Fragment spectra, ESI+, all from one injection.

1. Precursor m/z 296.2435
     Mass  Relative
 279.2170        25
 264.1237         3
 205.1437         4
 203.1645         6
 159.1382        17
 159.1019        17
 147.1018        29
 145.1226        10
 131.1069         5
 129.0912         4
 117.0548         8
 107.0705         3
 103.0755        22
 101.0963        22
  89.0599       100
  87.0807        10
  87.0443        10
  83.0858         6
C14H34NO5+; most likely C14H30O5 as [M+NH4]+. No structure assigned. It comes off at 7.0 min.
Assigned peaks: m/z 83.0858 C6H11+ | m/z 87.0443 C4H7O2+ | m/z 87.0807 C5H11O+ | m/z 89.0599 C4H9O2+ | m/z 101.0963 C6H13O+ | m/z 103.0755 C5H11O2+ | m/z 117.0548 C5H9O3+ | m/z 131.1069 C7H15O2+ | m/z 145.1226 C8H17O2+ | m/z 147.1018 C7H15O3+ | m/z 159.1019 C8H15O3+ | m/z 159.1382 C9H19O2+ | m/z 203.1645 C11H23O3+ (C3H11NO2 lost) | m/z 279.2170 C14H31O5+ (NH3 lost)

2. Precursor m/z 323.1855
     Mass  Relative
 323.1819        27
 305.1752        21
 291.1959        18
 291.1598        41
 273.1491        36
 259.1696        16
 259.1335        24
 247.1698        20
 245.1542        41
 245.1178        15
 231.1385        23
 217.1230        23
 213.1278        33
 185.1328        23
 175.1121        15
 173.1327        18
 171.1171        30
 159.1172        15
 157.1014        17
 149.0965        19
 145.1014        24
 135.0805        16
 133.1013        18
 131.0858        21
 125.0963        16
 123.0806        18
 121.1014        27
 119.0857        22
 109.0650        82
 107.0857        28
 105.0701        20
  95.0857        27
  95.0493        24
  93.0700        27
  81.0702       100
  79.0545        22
Composition C18H27O5+; not identified further. It comes off at 7.0 min.
Assigned peaks: m/z 79.0545 C6H7+ | m/z 81.0702 C6H9+ | m/z 93.0700 C7H9+ | m/z 95.0493 C6H7O+ | m/z 95.0857 C7H11+ | m/z 105.0701 C8H9+ | m/z 107.0857 C8H11+ | m/z 109.0650 C7H9O+ | m/z 119.0857 C9H11+ | m/z 121.1014 C9H13+ | m/z 123.0806 C8H11O+ | m/z 125.0963 C8H13O+ | m/z 131.0858 C10H11+ | m/z 135.0805 C9H11O+ | m/z 145.1014 C11H13+ | m/z 149.0965 C10H13O+ | m/z 157.1014 C12H13+ | m/z 159.1172 C12H15+ | m/z 171.1171 C13H15+ | m/z 173.1327 C13H17+ | m/z 175.1121 C12H15O+ | m/z 185.1328 C14H17+ | m/z 213.1278 C15H17O+ | m/z 217.1230 C14H17O2+ | m/z 231.1385 C15H19O2+ (C3H8O3 lost) | m/z 245.1178 C15H17O3+ (C3H10O2 lost) | m/z 245.1542 C16H21O2+ (C2H6O3 lost) | m/z 247.1698 C16H23O2+ (C2H4O3 lost) | m/z 259.1335 C16H19O3+ (C2H8O2 lost) | m/z 259.1696 C17H23O2+ (CH2O2 + H2O lost) | m/z 273.1491 C17H21O3+ (CH6O2 lost) | m/z 291.1598 C17H23O4+ (CH4O lost) | m/z 305.1752 C18H25O4+ (H2O lost)

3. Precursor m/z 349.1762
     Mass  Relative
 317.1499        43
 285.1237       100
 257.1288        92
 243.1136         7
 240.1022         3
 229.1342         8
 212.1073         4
C18H25N2O5+; most likely C18H24N2O5 as [M+H]+. No structure assigned. It comes off at 7.0 min.
Assigned peaks: m/z 212.1073 C14H14NO+ | m/z 229.1342 C14H17N2O+ | m/z 243.1136 C14H15N2O2+ | m/z 257.1288 C15H17N2O2+ (C3H8O3 lost) | m/z 285.1237 C16H17N2O3+ (C2H8O2 lost) | m/z 317.1499 C17H21N2O4+ (CH4O lost)

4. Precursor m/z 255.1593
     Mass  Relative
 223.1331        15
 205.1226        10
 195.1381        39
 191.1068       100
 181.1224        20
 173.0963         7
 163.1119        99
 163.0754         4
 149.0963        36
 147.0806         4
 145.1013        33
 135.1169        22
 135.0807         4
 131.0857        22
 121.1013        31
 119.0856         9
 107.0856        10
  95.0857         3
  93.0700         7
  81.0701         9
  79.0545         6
Composition C14H23O4+; not identified further. It comes off at 7.1 min.
Assigned peaks: m/z 79.0545 C6H7+ | m/z 81.0701 C6H9+ | m/z 93.0700 C7H9+ | m/z 107.0856 C8H11+ | m/z 119.0856 C9H11+ | m/z 121.1013 C9H13+ | m/z 131.0857 C10H11+ | m/z 135.1169 C10H15+ | m/z 145.1013 C11H13+ | m/z 149.0963 C10H13O+ | m/z 163.1119 C11H15O+ (C3H8O3 lost) | m/z 173.0963 C12H13O+ (C2H10O3 lost) | m/z 181.1224 C11H17O2+ (C3H6O2 lost) | m/z 191.1068 C12H15O2+ (C2H8O2 lost) | m/z 195.1381 C12H19O2+ (C2H4O2 lost) | m/z 205.1226 C13H17O2+ (CH6O2 lost) | m/z 223.1331 C13H19O3+ (CH4O lost)

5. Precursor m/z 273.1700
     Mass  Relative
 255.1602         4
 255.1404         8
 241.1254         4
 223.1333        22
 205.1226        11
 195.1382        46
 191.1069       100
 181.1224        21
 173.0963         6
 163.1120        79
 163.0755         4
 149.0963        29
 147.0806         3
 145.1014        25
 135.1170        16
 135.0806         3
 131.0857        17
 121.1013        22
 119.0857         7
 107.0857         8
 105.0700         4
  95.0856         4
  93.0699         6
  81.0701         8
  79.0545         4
C14H25O5+; most likely C14H24O5 as [M+H]+. No structure assigned. It comes off at 7.1 min.
Assigned peaks: m/z 79.0545 C6H7+ | m/z 81.0701 C6H9+ | m/z 93.0699 C7H9+ | m/z 95.0856 C7H11+ | m/z 107.0857 C8H11+ | m/z 119.0857 C9H11+ | m/z 121.1013 C9H13+ | m/z 131.0857 C10H11+ | m/z 135.1170 C10H15+ | m/z 145.1014 C11H13+ | m/z 149.0963 C10H13O+ | m/z 163.1120 C11H15O+ | m/z 173.0963 C12H13O+ | m/z 181.1224 C11H17O2+ (C3H8O3 lost) | m/z 191.1069 C12H15O2+ (C2H10O3 lost) | m/z 195.1382 C12H19O2+ (C2H6O3 lost) | m/z 205.1226 C13H17O2+ (CH8O3 lost) | m/z 223.1333 C13H19O3+ (CH6O2 lost)

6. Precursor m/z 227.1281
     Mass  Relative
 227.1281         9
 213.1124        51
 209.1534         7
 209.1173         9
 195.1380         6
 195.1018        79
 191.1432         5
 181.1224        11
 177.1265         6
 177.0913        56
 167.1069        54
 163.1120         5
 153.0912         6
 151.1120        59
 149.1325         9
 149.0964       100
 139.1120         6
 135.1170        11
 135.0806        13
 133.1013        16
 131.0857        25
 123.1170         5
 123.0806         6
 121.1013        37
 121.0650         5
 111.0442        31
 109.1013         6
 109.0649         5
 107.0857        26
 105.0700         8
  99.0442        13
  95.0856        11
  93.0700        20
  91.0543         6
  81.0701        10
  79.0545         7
C12H19O4+; most likely C12H18O4 as [M+H]+. No structure assigned. It comes off at 7.1 min.
Assigned peaks: m/z 79.0545 C6H7+ | m/z 81.0701 C6H9+ | m/z 91.0543 C7H7+ | m/z 93.0700 C7H9+ | m/z 95.0856 C7H11+ | m/z 99.0442 C5H7O2+ | m/z 105.0700 C8H9+ | m/z 107.0857 C8H11+ | m/z 109.0649 C7H9O+ | m/z 109.1013 C8H13+ | m/z 111.0442 C6H7O2+ | m/z 121.0650 C8H9O+ | m/z 121.1013 C9H13+ | m/z 123.0806 C8H11O+ | m/z 123.1170 C9H15+ | m/z 131.0857 C10H11+ (C2H8O4 lost) | m/z 135.0806 C9H11O+ (C3H8O3 lost) | m/z 135.1170 C10H15+ (C2H4O4 lost) | m/z 139.1120 C9H15O+ (C3H4O3 lost) | m/z 149.0964 C10H13O+ (C2H6O3 lost) | m/z 149.1325 C11H17+ (CH2O4 lost) | m/z 151.1120 C10H15O+ (C2H4O3 lost) | m/z 153.0912 C9H13O2+ (C3H6O2 lost) | m/z 163.1120 C11H15O+ (CH2O2 + H2O lost) | m/z 167.1069 C10H15O2+ (C2H4O2 lost) | m/z 177.0913 C11H13O2+ (CH6O2 lost) | m/z 181.1224 C11H17O2+ (CH2O2 lost) | m/z 195.1018 C11H15O3+ (CH4O lost) | m/z 209.1173 C12H17O3+ (H2O lost) | m/z 213.1124 C11H17O4+ (CH2 lost) | m/z 227.1281 precursor

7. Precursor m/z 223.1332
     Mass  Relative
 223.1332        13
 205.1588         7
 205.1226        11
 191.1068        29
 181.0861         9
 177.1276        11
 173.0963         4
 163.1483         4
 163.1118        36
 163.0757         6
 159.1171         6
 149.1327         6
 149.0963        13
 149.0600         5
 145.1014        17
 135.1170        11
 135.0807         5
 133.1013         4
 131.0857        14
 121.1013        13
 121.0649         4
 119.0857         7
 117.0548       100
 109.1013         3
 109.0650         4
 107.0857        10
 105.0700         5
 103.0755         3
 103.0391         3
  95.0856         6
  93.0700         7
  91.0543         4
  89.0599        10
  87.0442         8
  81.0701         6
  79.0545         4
Composition C13H19O3+; not identified further. Possibly an in-source product of scan 5. It comes off at 7.1 min.
Assigned peaks: m/z 79.0545 C6H7+ | m/z 81.0701 C6H9+ | m/z 87.0442 C4H7O2+ | m/z 93.0700 C7H9+ | m/z 95.0856 C7H11+ | m/z 105.0700 C8H9+ | m/z 107.0857 C8H11+ | m/z 117.0548 C5H9O3+ | m/z 119.0857 C9H11+ | m/z 121.0649 C8H9O+ | m/z 121.1013 C9H13+ | m/z 131.0857 C10H11+ (C3H8O3 lost) | m/z 135.0807 C9H11O+ (C4H8O2 lost) | m/z 135.1170 C10H15+ (C3H4O3 lost) | m/z 145.1014 C11H13+ (C2H6O3 lost) | m/z 149.0600 C9H9O2+ (C4H10O lost) | m/z 149.0963 C10H13O+ (C3H6O2 lost) | m/z 149.1327 C11H17+ (C2H2O3 lost) | m/z 159.1171 C12H15+ (CH2O2 + H2O lost) | m/z 163.0757 C10H11O2+ (C3H8O lost) | m/z 163.1118 C11H15O+ (C2H4O2 lost) | m/z 173.0963 C12H13O+ (CH6O2 lost) | m/z 177.1276 C12H17O+ (CH2O2 lost) | m/z 181.0861 C10H13O3+ (C3H6 lost) | m/z 191.1068 C12H15O2+ (CH4O lost) | m/z 205.1226 C13H17O2+ (H2O lost) | m/z 223.1332 precursor

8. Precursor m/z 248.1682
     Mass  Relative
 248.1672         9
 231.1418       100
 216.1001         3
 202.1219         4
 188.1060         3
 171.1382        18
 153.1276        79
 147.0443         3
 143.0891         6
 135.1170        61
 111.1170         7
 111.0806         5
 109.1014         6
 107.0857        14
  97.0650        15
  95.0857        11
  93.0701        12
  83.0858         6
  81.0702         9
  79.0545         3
Composition C12H26NO2S+; not identified further. It comes off at 7.1 min.
Assigned peaks: m/z 81.0702 C6H9+ | m/z 83.0858 C6H11+ | m/z 93.0701 C7H9+ | m/z 95.0857 C7H11+ | m/z 97.0650 C6H9O+ | m/z 107.0857 C8H11+ | m/z 109.1014 C8H13+ | m/z 111.0806 C7H11O+ | m/z 111.1170 C8H15+ | m/z 135.1170 C10H15+ | m/z 143.0891 C8H15S+ | m/z 153.1276 C10H17O+ (C2H9NOS lost) | m/z 171.1382 C10H19O2+ (C2H7NS lost) | m/z 231.1418 C12H23O2S+ (NH3 lost) | m/z 248.1672 precursor

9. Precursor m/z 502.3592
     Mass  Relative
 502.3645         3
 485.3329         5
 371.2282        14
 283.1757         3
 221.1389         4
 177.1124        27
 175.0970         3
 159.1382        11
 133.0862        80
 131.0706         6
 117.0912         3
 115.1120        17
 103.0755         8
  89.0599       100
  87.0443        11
C23H52NO10+; most likely C23H48O10 as [M+NH4]+. No structure assigned. It comes off at 7.1 min.
Assigned peaks: m/z 87.0443 C4H7O2+ | m/z 89.0599 C4H9O2+ | m/z 103.0755 C5H11O2+ | m/z 115.1120 C7H15O+ | m/z 131.0706 C6H11O3+ | m/z 159.1382 C9H19O2+ | m/z 177.1124 C8H17O4+ | m/z 221.1389 C10H21O5+ | m/z 371.2282 C16H35O9+ | m/z 485.3329 C23H49O10+ (NH3 lost) | m/z 502.3645 precursor
Possible structures for C23H48O10 [M+NH4]+ (probability): 34% CCCCCOCCOCCOCCOCCOCCOCCOCCOCCOCCO | 15% CC(C)CCOCCOCCOCCOCCOCCOCCOCCOCCOCCO | 11% CCC(C)COCCOCCOCCOCCOCCOCCOCCOCCOCCO | 40% other

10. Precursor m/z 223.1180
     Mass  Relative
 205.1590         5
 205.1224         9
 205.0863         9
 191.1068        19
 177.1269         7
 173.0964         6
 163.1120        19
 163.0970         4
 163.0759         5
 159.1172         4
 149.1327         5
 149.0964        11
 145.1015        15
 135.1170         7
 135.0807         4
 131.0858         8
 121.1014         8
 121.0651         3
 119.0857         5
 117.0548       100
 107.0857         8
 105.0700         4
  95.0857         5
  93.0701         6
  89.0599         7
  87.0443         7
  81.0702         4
C9H19O6+; most likely C9H18O6 as [M+H]+. No structure assigned. It comes off at 7.1 min.
Assigned peaks: m/z 87.0443 C4H7O2+ | m/z 89.0599 C4H9O2+ | m/z 93.0701 C7H9+ | m/z 95.0857 C7H11+ | m/z 107.0857 C8H11+ | m/z 117.0548 C5H9O3+
Possible structures for C9H18O6 [M+H]+ (probability): 10% 2-[2-(2-hydroxyethoxy)ethoxy]ethyl 2-methoxyacetate, COCC(=O)OCCOCCOCCO | 4% methyl 2-[2-[2-(2-hydroxyethoxy)ethoxy]ethoxy]acetate, COC(=O)COCCOCCOCCO | 86% other

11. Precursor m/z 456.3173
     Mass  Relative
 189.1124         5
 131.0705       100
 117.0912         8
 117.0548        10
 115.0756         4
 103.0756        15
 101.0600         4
C21H46NO9+; most likely C21H42O9 as [M+NH4]+. No structure assigned. It comes off at 7.1 min.
Assigned peaks: m/z 101.0600 C5H9O2+ | m/z 103.0756 C5H11O2+ | m/z 117.0548 C5H9O3+ | m/z 117.0912 C6H13O2+ | m/z 131.0705 C6H11O3+ | m/z 189.1124 C9H17O4+

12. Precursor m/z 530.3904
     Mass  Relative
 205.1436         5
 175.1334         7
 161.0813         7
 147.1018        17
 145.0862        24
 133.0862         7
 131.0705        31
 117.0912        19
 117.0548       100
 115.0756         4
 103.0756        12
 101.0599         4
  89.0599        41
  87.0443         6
C25H56NO10+; most likely C25H52O10 as [M+NH4]+. No structure assigned. It comes off at 7.2 min.
Assigned peaks: m/z 87.0443 C4H7O2+ | m/z 89.0599 C4H9O2+ | m/z 103.0756 C5H11O2+ | m/z 117.0548 C5H9O3+ | m/z 117.0912 C6H13O2+ | m/z 131.0705 C6H11O3+ | m/z 145.0862 C7H13O3+ | m/z 147.1018 C7H15O3+ | m/z 161.0813 C7H13O4+ | m/z 175.1334 C9H19O3+ | m/z 205.1436 C10H21O4+

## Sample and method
Source given for the study: environmental samples
Mass spectrometer: Q Exactive
Material: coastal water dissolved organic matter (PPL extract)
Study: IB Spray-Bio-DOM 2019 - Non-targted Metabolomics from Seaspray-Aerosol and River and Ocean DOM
